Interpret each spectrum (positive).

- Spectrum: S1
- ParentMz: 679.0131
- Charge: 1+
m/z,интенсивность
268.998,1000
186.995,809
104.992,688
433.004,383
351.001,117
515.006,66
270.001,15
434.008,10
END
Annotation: Unknown. Eluted at 10.5 min. CE 35.

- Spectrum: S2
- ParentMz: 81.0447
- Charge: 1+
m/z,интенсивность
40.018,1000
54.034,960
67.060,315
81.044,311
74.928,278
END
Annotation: Composition C4H5N2+; not identified further. (p = 1.00). Eluted at 10.2 min. CE 35.
Peaks: 40.018 C2H2N+ (C2H3N lost); 54.034 C3H4N+ (HCN lost); 81.044 C4H5N2+ (precursor)

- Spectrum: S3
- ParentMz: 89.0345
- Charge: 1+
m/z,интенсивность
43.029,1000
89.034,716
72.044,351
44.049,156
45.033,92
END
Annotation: Likely formula C2H4N2O2 ([M+H]+, ion C2H5N2O2+). Likely class: Carboxylic acids and derivatives. (p = 0.99). Eluted at 10.2 min. CE 35.

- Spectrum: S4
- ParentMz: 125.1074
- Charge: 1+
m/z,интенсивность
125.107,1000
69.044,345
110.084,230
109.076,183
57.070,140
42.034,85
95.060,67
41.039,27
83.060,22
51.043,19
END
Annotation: Composition C7H13N2+; not identified further. Likely class: Azoles. (p = 1.00). Eluted at 10.3 min. CE 35.
Peaks: 41.039 C3H5+ (C4H8N2 lost); 42.034 C2H4N+ (C5H9N lost); 57.070 C4H9+ (C3H4N2 lost); 69.044 C3H5N2+ (C4H8 lost); 83.060 C4H7N2+ (C3H6 lost); 95.060 C5H7N2+ (C2H6 lost); 109.076 C6H9N2+ (CH4 lost); 125.107 C7H13N2+ (precursor)

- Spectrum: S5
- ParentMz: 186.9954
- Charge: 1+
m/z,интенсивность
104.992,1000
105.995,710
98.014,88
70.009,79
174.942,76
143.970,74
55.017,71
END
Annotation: No annotation. Eluted at 10.5 min. CE 35.

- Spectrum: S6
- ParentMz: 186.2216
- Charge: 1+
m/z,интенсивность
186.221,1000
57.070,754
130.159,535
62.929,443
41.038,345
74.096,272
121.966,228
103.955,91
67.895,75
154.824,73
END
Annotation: Composition C12H28N+; not identified further. Likely class: Organonitrogen compounds. (p = 1.00). Eluted at 10.3 min. CE 35.
Peaks: 41.038 C3H5+; 57.070 C4H9+; 74.096 C4H12N+; 130.159 C8H20N+ (C4H8 lost); 186.221 C12H28N+ (precursor)

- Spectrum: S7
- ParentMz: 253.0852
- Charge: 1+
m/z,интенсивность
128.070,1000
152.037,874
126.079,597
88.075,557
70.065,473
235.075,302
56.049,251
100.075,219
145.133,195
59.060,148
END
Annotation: Likely formula C8H16N2O5S ([M+H]+, ion C8H17N2O5S+). Likely class: Carboxylic acids and derivatives. (p = 0.99). Eluted at 10.4 min. CE 35.
Possible structures for C8H16N2O5S [M+H]+ (probability): O=C1CN(CCO)CCN1CCS(=O)(=O)O (in silico), p=9%; O=C1CN(CCS(=O)(=O)O)CCN1CCO (in silico), p=5%; something else, p=86%
Peaks: 56.049 C3H6N+; 59.060 C2H7N2+; 70.065 C4H8N+; 88.075 C4H10NO+; 100.075 C5H10NO+; 128.070 C6H10NO2+; 145.133 C7H17N2O+; 152.037 C4H10NO3S+; 235.075 C8H15N2O4S+ (H2O lost)

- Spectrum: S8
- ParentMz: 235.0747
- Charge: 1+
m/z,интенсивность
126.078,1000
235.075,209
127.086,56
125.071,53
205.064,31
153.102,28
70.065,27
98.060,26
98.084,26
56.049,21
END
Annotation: Composition C8H15N2O4S+; not identified further. Another ion of the same compound would help confirm this. (p = 0.98). Eluted at 10.4 min. CE 35.
Peaks: 125.071 C6H9N2O+; 127.086 C6H11N2O+; 235.075 C8H15N2O4S+ (precursor)

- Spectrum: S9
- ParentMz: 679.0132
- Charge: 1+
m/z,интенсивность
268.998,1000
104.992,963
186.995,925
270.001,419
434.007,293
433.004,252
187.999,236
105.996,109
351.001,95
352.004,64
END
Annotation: Unknown. Eluted at 10.5 min. CE 35.

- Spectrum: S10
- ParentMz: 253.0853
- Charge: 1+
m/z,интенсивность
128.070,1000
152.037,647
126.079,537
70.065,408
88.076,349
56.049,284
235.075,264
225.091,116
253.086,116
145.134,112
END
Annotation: Likely formula C8H16N2O5S ([M+H]+, ion C8H17N2O5S+). Likely class: Carboxylic acids and derivatives. (p = 0.98). Eluted at 10.3 min. CE 35.
Possible structures for C8H16N2O5S [M+H]+ (probability): O=C1CN(CCO)CCN1CCS(=O)(=O)O (in silico), p=9%; O=C1CN(CCS(=O)(=O)O)CCN1CCO (in silico), p=5%; something else, p=86%
Peaks: 56.049 C3H6N+; 70.065 C4H8N+; 88.076 C4H10NO+; 128.070 C6H10NO2+; 145.134 C7H17N2O+; 152.037 C4H10NO3S+; 225.091 C7H17N2O4S+ (CO lost); 235.075 C8H15N2O4S+ (H2O lost); 253.086 C8H17N2O5S+ (precursor)

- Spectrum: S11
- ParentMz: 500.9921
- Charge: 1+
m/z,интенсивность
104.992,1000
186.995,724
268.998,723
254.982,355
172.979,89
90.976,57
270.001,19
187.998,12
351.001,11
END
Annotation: Unassigned. Eluted at 10.5 min. CE 35.

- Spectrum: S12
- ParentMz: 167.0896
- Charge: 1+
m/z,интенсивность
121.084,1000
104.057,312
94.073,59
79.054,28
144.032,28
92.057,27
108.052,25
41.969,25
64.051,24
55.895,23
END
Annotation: Unknown. Eluted at 10.2 min. CE 35.

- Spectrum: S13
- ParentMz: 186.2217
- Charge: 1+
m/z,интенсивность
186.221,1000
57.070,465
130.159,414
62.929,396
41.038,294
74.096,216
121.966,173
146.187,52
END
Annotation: Composition C12H28N+; not identified further. Likely class: Organonitrogen compounds. (p = 1.00). Eluted at 10.2 min. CE 35.
Peaks: 41.038 C3H5+; 57.070 C4H9+; 74.096 C4H12N+; 130.159 C8H20N+ (C4H8 lost); 186.221 C12H28N+ (precursor)

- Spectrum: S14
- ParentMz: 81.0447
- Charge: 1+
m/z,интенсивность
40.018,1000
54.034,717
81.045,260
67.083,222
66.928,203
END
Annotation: Composition C4H5N2+; not identified further. (p = 1.00). Eluted at 10.2 min. CE 35.
Peaks: 40.018 C2H2N+ (C2H3N lost); 54.034 C3H4N+ (HCN lost); 81.045 C4H5N2+ (precursor)

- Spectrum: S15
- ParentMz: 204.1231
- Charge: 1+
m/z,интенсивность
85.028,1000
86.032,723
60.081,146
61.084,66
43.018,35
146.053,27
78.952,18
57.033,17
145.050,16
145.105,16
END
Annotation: Composition C9H18NO4+; not identified further. Likely class: Fatty Acyls. (p = 1.00). Eluted at 10.3 min. CE 35.
Possible structures for C9H18NO4 [M+H]+ (probability): Acetylcarnitine, CC(=O)OC(CC(=O)O)C[N+](C)(C)C, p=30%; something else, p=70%
Peaks: 60.081 C3H10N+; 85.028 C4H5O2+

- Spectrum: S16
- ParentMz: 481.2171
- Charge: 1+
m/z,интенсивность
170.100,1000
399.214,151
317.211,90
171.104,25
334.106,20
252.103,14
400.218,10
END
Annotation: No confident match or formula. Eluted at 10.5 min. CE 35.

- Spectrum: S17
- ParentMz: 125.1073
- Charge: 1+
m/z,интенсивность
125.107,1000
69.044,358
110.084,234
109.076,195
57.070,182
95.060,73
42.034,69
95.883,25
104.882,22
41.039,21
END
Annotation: Composition C7H13N2+; not identified further. Likely class: Azoles. (p = 1.00). Eluted at 10.2 min. CE 35.
Peaks: 41.039 C3H5+ (C4H8N2 lost); 42.034 C2H4N+ (C5H9N lost); 57.070 C4H9+ (C3H4N2 lost); 69.044 C3H5N2+ (C4H8 lost); 95.060 C5H7N2+ (C2H6 lost); 109.076 C6H9N2+ (CH4 lost); 125.107 C7H13N2+ (precursor)

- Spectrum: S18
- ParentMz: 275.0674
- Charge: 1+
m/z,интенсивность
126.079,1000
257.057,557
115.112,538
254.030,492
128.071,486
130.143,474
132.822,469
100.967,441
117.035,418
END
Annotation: Likely formula C8H16N2O5S ([M+Na]+, ion C8H16N2NaO5S+). Likely class: Carboxylic acids and derivatives. Another ion of the same compound would help confirm this. (p = 0.93). Eluted at 10.3 min. CE 35.
Peaks: 100.967 CH2NaO2S+; 115.112 C7H15O+; 128.071 C6H10NO2+; 257.057 C8H14N2NaO4S+ (H2O lost)

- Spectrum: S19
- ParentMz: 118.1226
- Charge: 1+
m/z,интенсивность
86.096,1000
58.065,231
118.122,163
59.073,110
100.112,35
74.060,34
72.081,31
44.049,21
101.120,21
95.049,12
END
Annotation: Composition C6H16NO+; not identified further. (p = 1.00). Eluted at 10.4 min. CE 35.
Peaks: 58.065 C3H8N+ (C3H8O lost); 86.096 C5H12N+ (CH4O lost); 118.122 C6H16NO+ (precursor)

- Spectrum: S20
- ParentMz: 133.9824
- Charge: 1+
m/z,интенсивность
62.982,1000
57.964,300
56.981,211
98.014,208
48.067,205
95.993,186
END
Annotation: No annotation. Eluted at 10.4 min. CE 35.

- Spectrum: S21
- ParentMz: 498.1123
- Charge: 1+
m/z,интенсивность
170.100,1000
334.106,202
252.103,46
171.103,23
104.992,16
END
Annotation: No annotation. Eluted at 10.5 min. CE 35.

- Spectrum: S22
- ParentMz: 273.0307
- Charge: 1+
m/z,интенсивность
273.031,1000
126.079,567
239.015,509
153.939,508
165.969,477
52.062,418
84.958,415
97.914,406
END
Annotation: Not annotated. Eluted at 10.2 min. CE 35.

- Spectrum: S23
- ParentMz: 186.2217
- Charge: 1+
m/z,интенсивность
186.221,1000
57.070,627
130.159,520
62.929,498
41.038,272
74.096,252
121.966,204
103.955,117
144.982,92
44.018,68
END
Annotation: Composition C12H28N+; not identified further. Likely class: Organonitrogen compounds. (p = 1.00). Eluted at 10.3 min. CE 35.
Peaks: 41.038 C3H5+; 57.070 C4H9+; 74.096 C4H12N+; 130.159 C8H20N+ (C4H8 lost); 186.221 C12H28N+ (precursor)

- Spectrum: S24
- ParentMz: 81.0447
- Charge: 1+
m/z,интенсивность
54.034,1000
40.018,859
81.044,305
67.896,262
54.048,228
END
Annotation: Composition C4H5N2+; not identified further. (p = 1.00). Eluted at 10.3 min. CE 35.
Peaks: 40.018 C2H2N+ (C2H3N lost); 54.034 C3H4N+ (HCN lost); 81.044 C4H5N2+ (precursor)

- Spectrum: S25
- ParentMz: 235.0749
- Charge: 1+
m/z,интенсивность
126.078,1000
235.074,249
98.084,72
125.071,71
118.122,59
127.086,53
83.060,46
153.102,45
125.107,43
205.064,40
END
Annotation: Composition C8H15N2O4S+; not identified further. Another ion of the same compound would help confirm this. (p = 0.94). Eluted at 10.2 min. CE 35.
Peaks: 83.060 C4H7N2+; 125.071 C6H9N2O+; 125.107 C7H13N2+; 127.086 C6H11N2O+; 153.102 C8H13N2O+ (H2O3S lost); 235.074 C8H15N2O4S+ (precursor)

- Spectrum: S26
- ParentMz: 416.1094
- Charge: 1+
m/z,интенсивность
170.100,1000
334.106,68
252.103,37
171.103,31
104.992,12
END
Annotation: No annotation. Eluted at 10.5 min. CE 35.

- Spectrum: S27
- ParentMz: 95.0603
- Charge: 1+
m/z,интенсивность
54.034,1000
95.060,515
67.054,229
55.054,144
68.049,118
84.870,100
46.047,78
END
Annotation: Composition C5H7N2+; not identified further. May be an in-source fragment. (p = 1.00). Eluted at 10.2 min. CE 35.
Peaks: 54.034 C3H4N+ (C2H3N lost); 55.054 C4H7+ (CN2 lost); 68.049 C4H6N+ (HCN lost); 95.060 C5H7N2+ (precursor)

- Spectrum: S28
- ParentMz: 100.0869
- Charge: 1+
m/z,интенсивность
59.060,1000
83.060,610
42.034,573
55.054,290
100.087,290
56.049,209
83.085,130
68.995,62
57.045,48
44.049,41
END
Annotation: Composition C4H10N3+; not identified further. Likely class: Organonitrogen compounds. (p = 1.00). Eluted at 10.2 min. CE 35.
Peaks: 42.034 C2H4N+ (C2H6N2 lost); 44.049 C2H6N+ (C2H4N2 lost); 56.049 C3H6N+ (CH4N2 lost); 57.045 C2H5N2+ (C2H5N lost); 59.060 C2H7N2+ (C2H3N lost); 83.060 C4H7N2+ (NH3 lost); 100.087 C4H10N3+ (precursor)

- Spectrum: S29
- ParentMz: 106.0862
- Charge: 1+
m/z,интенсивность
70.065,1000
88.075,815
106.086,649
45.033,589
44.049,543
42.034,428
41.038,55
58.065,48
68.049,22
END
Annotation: [M+H]+ of Diethanolamine (C4H11NO2); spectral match. OCCNCCO. (Organic nitrogen compounds > Organonitrogen compounds). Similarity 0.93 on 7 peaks. Eluted at 10.4 min. CE 35.
Peaks: 41.038 C3H5+ (CH7NO2 lost); 42.034 C2H4N+ (C2H8O2 lost); 44.049 C2H6N+ (C2H6O2 lost); 45.033 C2H5O+ (C2H7NO lost); 70.065 C4H8N+ (2 H2O lost); 88.075 C4H10NO+ (H2O lost); 106.086 C4H12NO2+ (precursor)

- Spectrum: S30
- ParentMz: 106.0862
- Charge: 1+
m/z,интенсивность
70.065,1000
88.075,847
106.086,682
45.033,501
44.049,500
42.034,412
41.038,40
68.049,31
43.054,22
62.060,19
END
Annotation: [M+H]+ of Diethanolamine (C4H11NO2); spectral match. OCCNCCO. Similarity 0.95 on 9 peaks. Eluted at 10.2 min. CE 35.
Peaks: 41.038 C3H5+ (CH7NO2 lost); 42.034 C2H4N+ (C2H8O2 lost); 43.054 C3H7+ (CH5NO2 lost); 44.049 C2H6N+ (C2H6O2 lost); 45.033 C2H5O+ (C2H7NO lost); 62.060 C2H8NO+ (C2H4O lost); 70.065 C4H8N+ (2 H2O lost); 88.075 C4H10NO+ (H2O lost); 106.086 C4H12NO2+ (precursor)

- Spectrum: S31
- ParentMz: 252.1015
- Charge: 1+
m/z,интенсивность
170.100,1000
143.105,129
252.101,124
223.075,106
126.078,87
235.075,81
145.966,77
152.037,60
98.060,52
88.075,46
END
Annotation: Not annotated. Eluted at 10.4 min. CE 35.

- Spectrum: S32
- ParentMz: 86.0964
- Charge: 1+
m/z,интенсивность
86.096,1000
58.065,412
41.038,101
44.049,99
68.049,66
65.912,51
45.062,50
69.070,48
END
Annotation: Composition C5H12N+; not identified further. (p = 1.00). Eluted at 10.3 min. CE 35.
Peaks: 41.038 C3H5+ (C2H7N lost); 44.049 C2H6N+ (C3H6 lost); 58.065 C3H8N+ (C2H4 lost); 69.070 C5H9+ (NH3 lost); 86.096 C5H12N+ (precursor)

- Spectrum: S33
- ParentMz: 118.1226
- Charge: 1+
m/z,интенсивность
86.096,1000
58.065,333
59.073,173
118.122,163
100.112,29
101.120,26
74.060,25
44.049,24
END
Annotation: Composition C6H16NO+; not identified further. (p = 1.00). Eluted at 10.2 min. CE 35.
Peaks: 58.065 C3H8N+ (C3H8O lost); 86.096 C5H12N+ (CH4O lost); 118.122 C6H16NO+ (precursor)

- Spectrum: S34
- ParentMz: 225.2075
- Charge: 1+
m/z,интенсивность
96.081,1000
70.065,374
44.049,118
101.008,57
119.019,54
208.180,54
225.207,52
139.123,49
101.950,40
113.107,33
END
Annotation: Likely formula C12H24N4 ([M+H]+, ion C12H25N4+). (p = 0.90). Eluted at 10.4 min. CE 35.
Possible structures for C12H24N4 [M+H]+ (probability): CC1CC2NC(C)NC3NC(C)CC(N1)C23, p=18%; 5,12-dimethyl-1,4,8,11-tetrazacyclotetradeca-4,11-diene, CC1=NCCNCCC(C)=NCCNCC1, p=8%; CC1CC2NC(C)CC3NC(C)CC(N1)N32, p=7%; something else, p=67%
Peaks: 44.049 C2H6N+; 70.065 C4H8N+; 96.081 C6H10N+; 139.123 C8H15N2+ (C4H10N2 lost); 208.180 C12H22N3+ (NH3 lost); 225.207 C12H25N4+ (precursor)

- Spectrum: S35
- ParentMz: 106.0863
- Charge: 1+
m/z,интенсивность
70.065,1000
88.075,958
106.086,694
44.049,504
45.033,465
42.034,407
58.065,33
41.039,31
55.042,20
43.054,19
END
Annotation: [M+H]+, C4H11NO2, OCCNCCO, Diethanolamine [level 2]. (Organic nitrogen compounds > Organonitrogen compounds). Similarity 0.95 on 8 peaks. Eluted at 10.3 min. CE 35.
Peaks: 41.039 C3H5+ (CH7NO2 lost); 42.034 C2H4N+ (C2H8O2 lost); 43.054 C3H7+ (CH5NO2 lost); 44.049 C2H6N+ (C2H6O2 lost); 45.033 C2H5O+ (C2H7NO lost); 70.065 C4H8N+ (2 H2O lost); 88.075 C4H10NO+ (H2O lost); 106.086 C4H12NO2+ (precursor)

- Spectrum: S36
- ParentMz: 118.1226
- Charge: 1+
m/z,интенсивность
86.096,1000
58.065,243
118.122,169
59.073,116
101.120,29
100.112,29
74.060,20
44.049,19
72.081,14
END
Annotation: Composition C6H16NO+; not identified further. (p = 1.00). Eluted at 10.3 min. CE 35.
Peaks: 58.065 C3H8N+ (C3H8O lost); 86.096 C5H12N+ (CH4O lost); 118.122 C6H16NO+ (precursor)

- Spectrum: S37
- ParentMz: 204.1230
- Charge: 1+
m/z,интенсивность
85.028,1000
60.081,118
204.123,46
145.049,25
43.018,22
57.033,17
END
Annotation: C9H17NO4, seen as [M+H]+. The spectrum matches Acetylcarnitine, CC(=O)OC(CC(=O)[O-])C[N+](C)(C)C (MSI level 2). Compound class: Lipids and lipid-like molecules / Fatty Acyls. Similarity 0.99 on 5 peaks. Eluted at 10.4 min. CE 35.
Peaks: 43.018 C2H3O+; 57.033 C3H5O+; 60.081 C3H10N+ protonated trimethylamine; 85.028 C4H5O2+ acylcarnitine marker; 145.049 C6H9O4+ (C3H9N lost); 204.123 C9H18NO4+ (precursor)

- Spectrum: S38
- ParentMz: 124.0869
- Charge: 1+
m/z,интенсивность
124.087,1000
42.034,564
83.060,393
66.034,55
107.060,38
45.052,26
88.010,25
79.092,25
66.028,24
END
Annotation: Composition C6H10N3+; not identified further. (p = 0.98). Eluted at 10.2 min. CE 35.
Peaks: 42.034 C2H4N+ (C4H6N2 lost); 66.034 C4H4N+ (C2H6N2 lost); 83.060 C4H7N2+ (C2H3N lost); 107.060 C6H7N2+ (NH3 lost); 124.087 C6H10N3+ (precursor)

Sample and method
Sample origin: Homo sapiens
Acquired on: Thermo Orbitrap Fusion Lumos Tribrid
Study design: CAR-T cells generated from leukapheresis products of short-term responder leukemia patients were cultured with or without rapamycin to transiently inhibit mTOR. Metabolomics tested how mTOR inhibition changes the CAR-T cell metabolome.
Treatment: rapamycin (mTOR inhibitor)
Method: HILIC positive mode
Health: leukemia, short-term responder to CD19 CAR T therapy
Material: CAR-T cells
Run details: outcome: Short term responders
Title: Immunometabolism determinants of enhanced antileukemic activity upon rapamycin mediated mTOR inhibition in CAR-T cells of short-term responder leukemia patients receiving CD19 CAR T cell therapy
